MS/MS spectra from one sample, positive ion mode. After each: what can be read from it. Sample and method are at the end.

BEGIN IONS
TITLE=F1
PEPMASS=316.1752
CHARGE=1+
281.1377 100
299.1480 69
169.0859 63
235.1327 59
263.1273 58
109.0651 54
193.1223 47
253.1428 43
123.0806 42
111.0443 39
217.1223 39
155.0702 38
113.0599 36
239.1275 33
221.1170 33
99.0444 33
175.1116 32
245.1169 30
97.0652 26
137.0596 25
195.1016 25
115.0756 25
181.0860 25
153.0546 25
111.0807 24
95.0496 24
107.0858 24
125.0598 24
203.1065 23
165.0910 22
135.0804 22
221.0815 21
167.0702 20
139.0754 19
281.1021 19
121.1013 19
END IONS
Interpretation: Likely formula C15H22O6 ([M+NH4]+, ion C15H26NO6+). Observed at 324 s.

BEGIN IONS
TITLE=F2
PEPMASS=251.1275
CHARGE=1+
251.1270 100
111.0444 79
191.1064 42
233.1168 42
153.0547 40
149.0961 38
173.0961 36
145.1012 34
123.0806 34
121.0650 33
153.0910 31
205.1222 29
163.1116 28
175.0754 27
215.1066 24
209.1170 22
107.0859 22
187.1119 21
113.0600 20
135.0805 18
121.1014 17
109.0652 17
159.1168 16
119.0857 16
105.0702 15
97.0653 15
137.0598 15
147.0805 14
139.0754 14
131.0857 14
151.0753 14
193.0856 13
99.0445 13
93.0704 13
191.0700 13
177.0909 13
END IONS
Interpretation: Composition C14H19O4+; not identified further. Observed at 326 s.

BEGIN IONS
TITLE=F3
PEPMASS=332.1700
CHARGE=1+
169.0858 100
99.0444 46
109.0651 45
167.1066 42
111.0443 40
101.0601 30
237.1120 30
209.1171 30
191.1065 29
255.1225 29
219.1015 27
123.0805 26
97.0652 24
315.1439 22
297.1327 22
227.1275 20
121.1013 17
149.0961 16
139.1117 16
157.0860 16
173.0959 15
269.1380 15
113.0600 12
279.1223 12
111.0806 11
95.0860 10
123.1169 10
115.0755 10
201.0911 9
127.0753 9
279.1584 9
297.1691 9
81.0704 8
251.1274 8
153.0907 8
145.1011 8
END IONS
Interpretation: Likely formula C15H22O7 ([M+NH4]+, ion C15H26NO7+). Observed at 326 s.

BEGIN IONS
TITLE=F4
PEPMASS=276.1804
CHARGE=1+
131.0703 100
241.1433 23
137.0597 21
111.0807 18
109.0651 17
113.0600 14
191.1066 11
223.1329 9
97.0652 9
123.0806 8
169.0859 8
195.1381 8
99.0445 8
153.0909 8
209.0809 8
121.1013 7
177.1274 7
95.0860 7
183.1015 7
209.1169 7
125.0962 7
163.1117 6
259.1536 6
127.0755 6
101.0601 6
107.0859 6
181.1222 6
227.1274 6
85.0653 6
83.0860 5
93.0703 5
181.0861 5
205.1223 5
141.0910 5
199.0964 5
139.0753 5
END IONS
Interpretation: Composition C13H26NO5+; not identified further. Observed at 326 s.

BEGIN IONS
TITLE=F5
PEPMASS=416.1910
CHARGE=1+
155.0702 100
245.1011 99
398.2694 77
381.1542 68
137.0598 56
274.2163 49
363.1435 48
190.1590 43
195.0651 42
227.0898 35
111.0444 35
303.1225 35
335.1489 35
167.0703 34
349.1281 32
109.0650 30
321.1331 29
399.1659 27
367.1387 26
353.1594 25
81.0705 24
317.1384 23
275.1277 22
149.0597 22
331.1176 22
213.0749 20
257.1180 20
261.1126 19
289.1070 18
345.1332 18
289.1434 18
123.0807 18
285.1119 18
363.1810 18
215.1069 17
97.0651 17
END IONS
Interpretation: Composition C19H30NO9+; not identified further. Observed at 327 s.

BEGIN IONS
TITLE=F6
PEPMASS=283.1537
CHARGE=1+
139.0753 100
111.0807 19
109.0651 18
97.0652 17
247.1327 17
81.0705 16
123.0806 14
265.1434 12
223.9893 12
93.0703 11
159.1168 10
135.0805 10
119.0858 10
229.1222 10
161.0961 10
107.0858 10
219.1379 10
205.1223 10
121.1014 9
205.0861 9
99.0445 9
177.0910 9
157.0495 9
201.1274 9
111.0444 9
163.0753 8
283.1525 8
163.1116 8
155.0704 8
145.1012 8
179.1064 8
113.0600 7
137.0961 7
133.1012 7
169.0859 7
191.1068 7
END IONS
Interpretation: Likely formula C15H22O5 ([M+H]+, ion C15H23O5+). Observed at 327 s.
Structure candidates for C15H22O5 [M+H]+, most likely first: artemisinin, CC1CCC2C(C)C(=O)OC3OC4(C)CCC1C32OO4, p=0.09; Mitibetaimol E, CC1(C)C=CC(=O)C2(C)OC2C(O)CC2(C)OC2C1O, p=0.06; CC1CCC2CC(=O)OC3(C)OC4(C)CCC1C23OO4, p=0.05; none of these, p=0.80

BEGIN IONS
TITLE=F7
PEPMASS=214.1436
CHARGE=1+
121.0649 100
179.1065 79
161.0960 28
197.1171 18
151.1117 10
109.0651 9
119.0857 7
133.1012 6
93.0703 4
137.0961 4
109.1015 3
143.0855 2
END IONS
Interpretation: Likely formula C11H16O3 ([M+NH4]+, ion C11H20NO3+). Observed at 328 s.

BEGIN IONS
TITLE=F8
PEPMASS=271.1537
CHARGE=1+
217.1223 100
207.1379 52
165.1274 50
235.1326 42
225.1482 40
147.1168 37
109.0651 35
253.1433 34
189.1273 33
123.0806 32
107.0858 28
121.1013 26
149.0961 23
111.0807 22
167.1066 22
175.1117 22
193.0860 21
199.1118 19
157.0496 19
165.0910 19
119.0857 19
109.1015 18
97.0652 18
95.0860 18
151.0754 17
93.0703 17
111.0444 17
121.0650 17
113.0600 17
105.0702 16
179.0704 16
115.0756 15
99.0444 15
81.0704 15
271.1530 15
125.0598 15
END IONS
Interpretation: Composition C14H23O5+; not identified further. Observed at 329 s.

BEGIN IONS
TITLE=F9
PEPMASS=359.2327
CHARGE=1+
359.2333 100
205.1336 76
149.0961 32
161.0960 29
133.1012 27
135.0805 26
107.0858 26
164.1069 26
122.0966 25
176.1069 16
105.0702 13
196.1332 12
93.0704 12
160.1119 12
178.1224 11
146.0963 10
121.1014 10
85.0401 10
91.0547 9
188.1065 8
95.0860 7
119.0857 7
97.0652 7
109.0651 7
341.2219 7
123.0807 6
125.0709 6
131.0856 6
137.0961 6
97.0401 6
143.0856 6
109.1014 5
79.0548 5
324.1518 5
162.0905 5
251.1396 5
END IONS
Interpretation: Likely formula C21H30N2O3 ([M+H]+, ion C21H31N2O3+). Observed at 329 s.

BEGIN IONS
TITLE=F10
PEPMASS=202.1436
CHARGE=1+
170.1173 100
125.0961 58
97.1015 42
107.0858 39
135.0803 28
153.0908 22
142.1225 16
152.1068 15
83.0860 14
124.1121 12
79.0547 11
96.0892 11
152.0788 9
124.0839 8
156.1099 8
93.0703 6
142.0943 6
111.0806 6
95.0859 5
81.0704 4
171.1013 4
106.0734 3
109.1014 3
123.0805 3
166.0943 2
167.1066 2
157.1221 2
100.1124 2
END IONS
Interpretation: Likely formula C10H19NO3 ([M+H]+, ion C10H20NO3+). Observed at 333 s.
Structure candidates for C10H19NO3 [M+H]+, most likely first: methyl 9-amino-9-oxononanoate, COC(=O)CCCCCCCC(N)=O, p=0.42; 10-amino-10-oxodecanoic acid, NC(=O)CCCCCCCCC(=O)O, p=0.03; 8-amino-3,6-dimethyl-8-oxooctanoic acid, CC(CCC(C)CC(=O)O)CC(N)=O, p=0.03; none of these, p=0.52

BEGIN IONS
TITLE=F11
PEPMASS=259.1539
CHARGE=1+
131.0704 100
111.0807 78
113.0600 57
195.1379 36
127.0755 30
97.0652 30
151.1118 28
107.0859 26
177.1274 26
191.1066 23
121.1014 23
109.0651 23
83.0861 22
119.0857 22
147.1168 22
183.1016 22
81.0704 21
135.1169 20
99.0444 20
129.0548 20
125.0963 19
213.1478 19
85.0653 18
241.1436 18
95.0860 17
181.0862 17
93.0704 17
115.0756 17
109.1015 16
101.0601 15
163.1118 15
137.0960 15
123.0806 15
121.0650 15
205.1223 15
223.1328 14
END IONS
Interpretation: Composition C13H23O5+; not identified further. Observed at 335 s.

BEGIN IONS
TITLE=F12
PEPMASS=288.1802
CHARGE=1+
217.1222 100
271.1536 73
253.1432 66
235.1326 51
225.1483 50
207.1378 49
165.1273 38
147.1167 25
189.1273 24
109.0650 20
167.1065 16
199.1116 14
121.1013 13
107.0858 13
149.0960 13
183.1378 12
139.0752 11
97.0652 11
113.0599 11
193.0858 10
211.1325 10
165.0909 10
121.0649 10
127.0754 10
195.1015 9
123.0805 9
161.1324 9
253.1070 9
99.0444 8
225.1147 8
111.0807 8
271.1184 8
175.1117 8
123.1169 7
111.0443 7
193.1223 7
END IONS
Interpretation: Likely formula C14H22O5 ([M+NH4]+, ion C14H26NO5+). Observed at 335 s.

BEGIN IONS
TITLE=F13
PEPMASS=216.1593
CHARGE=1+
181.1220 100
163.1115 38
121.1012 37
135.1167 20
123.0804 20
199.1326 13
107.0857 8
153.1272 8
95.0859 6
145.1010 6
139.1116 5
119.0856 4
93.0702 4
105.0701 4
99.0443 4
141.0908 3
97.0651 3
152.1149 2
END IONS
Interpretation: Likely formula C11H18O3 ([M+NH4]+, ion C11H22NO3+). Observed at 336 s.
Structure candidates for C11H18O3 [M+NH4]+, most likely first: 5-(6-oxoheptyl)oxolan-2-one, CC(=O)CCCCCC1CCC(=O)O1, p=0.30; undecane-2,5,10-trione, CC(=O)CCCCC(=O)CCC(C)=O, p=0.12; CC(=O)CCCCC1OC(=O)CC1C (in silico), p=0.04; none of these, p=0.54

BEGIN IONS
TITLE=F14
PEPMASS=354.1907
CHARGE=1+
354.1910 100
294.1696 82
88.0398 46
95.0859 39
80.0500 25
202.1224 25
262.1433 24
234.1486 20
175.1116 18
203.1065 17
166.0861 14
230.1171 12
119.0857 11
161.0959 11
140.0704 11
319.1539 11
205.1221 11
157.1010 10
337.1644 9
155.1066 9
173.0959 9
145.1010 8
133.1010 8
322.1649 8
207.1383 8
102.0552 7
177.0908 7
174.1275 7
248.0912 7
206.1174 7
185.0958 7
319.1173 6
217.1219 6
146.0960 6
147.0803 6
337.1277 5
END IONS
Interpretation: Composition C18H28NO6+; not identified further. Observed at 338 s.

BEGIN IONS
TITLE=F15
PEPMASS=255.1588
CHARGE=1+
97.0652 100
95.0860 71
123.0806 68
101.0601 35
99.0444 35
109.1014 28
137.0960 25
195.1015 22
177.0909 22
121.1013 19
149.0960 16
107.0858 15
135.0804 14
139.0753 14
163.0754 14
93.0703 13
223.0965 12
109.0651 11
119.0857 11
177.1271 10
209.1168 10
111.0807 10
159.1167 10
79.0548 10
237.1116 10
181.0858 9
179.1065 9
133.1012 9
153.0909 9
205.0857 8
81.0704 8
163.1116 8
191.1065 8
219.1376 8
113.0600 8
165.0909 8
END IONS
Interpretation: Composition C14H23O4+; not identified further. Observed at 338 s.

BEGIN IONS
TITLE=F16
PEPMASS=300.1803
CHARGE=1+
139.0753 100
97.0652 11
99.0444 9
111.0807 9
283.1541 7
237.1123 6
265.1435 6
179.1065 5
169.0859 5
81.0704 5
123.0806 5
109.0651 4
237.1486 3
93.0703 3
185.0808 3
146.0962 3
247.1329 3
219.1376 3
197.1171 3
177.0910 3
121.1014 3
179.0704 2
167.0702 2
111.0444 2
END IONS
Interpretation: Composition C15H26NO5+; not identified further. Observed at 339 s.

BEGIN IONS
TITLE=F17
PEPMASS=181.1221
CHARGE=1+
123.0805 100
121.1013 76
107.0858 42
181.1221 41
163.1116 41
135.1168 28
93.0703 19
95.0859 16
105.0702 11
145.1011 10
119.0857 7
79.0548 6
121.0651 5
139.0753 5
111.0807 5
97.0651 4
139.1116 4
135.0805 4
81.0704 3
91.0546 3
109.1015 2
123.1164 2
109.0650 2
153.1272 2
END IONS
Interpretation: Composition C11H17O2+; not identified further. May be an in-source fragment. May be an in-source fragment of F13. Observed at 339 s.

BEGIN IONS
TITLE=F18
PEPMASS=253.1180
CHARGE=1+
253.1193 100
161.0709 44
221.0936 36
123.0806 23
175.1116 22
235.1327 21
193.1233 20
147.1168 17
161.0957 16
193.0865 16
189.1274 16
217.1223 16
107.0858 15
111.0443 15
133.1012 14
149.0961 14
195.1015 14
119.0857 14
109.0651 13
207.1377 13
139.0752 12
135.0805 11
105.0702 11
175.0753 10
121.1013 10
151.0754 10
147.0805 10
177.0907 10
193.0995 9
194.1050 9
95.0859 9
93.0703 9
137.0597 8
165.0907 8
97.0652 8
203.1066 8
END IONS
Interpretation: Likely formula C12H16N2O4 ([M+H]+, ion C12H17N2O4+). Observed at 340 s.

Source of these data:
Source given for the study: environmental samples
Instrument: Q Exactive
Study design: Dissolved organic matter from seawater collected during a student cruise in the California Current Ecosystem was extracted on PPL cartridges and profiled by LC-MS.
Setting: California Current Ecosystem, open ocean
Extract: solid-phase extraction, PPL cartridge
Material: seawater dissolved organic matter
Project: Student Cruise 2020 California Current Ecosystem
